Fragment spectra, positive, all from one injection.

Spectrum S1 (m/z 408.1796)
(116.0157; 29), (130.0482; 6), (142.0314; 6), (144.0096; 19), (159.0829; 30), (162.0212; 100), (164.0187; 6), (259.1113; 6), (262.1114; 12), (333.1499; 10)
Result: C16H30N3O7S+; most likely C16H29N3O7S as [M+H]+. No structure assigned. Class: Carboxylic acids and derivatives. Elutes at 3.3 min.
Peak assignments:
m/z 333.1499 C13H23N3O7+•
m/z 262.1114 C14H18N2OS+•
m/z 164.0187 C4H6NO6+
m/z 162.0212 C5H8NO3S+
m/z 159.0829 C8H15OS+
m/z 142.0314 C6H8NOS+
m/z 130.0482 C5H8NO3+
m/z 116.0157 C4H6NOS+
Possible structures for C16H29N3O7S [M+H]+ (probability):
CCCC(CCO)SCC(NC(=O)CCC(N)C(=O)O)C(=O)NCC(=O)O 0.30
other 0.70

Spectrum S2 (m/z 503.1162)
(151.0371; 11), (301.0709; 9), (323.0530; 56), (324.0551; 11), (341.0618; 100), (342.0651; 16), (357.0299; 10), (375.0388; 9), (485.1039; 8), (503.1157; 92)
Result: C22H24NaO12+; most likely C22H24O12 as [M+Na]+. No structure assigned. Elutes at 3.7 min.
Peak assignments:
m/z 503.1157 C22H24NaO12+ precursor
m/z 485.1039 C22H22NaO11+ loss of H2O
m/z 341.0618 C16H14NaO7+

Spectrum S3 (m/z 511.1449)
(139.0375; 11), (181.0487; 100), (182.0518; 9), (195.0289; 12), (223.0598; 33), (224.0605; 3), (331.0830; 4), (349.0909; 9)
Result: C23H27O13+; most likely C23H26O13 as [M+H]+. No structure assigned. Elutes at 3.8 min.
Peak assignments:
m/z 349.0909 C17H17O8+
m/z 223.0598 C11H11O5+
m/z 195.0289 C9H7O5+
m/z 181.0487 C9H9O4+
m/z 139.0375 C7H7O3+
Possible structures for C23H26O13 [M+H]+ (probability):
COc1cc(C(=O)C(=Cc2c(O)cc(O)cc2O)OC2OC(CO)C(O)C(O)C2O)cc(OC)c1O 0.10
other 0.90

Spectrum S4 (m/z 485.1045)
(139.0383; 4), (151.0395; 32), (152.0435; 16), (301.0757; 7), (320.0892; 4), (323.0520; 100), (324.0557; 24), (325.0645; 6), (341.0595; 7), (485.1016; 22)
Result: C22H22NaO11+; most likely C22H22O11 as [M+Na]+. No structure assigned. Elutes at 3.6 min.
Peak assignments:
m/z 485.1016 C22H22NaO11+ precursor
m/z 323.0520 C16H12NaO6+
m/z 139.0383 C7H7O3+

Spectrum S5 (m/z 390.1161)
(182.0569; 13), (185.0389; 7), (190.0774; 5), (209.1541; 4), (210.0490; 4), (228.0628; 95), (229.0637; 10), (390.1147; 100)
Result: C17H21NNaO8+; most likely C17H21NO8 as [M+Na]+. No structure assigned. Elutes at 3.5 min.
Peak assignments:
m/z 390.1147 C17H21NNaO8+ precursor
m/z 228.0628 C11H11NNaO3+
m/z 182.0569 C10H9NNaO+
Possible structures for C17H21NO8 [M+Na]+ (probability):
O=C(O)C(Cc1c[nH]c2ccccc12)OC1OC(CO)C(O)C(O)C1O (in silico) 0.17
other 0.83

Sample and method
Source given for the study: food metagenome
Mass spectrometer: maXis
This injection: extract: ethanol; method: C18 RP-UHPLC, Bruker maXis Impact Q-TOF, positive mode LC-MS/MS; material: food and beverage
Study: Global Foodomics dataset 3500
Tags: food
Repository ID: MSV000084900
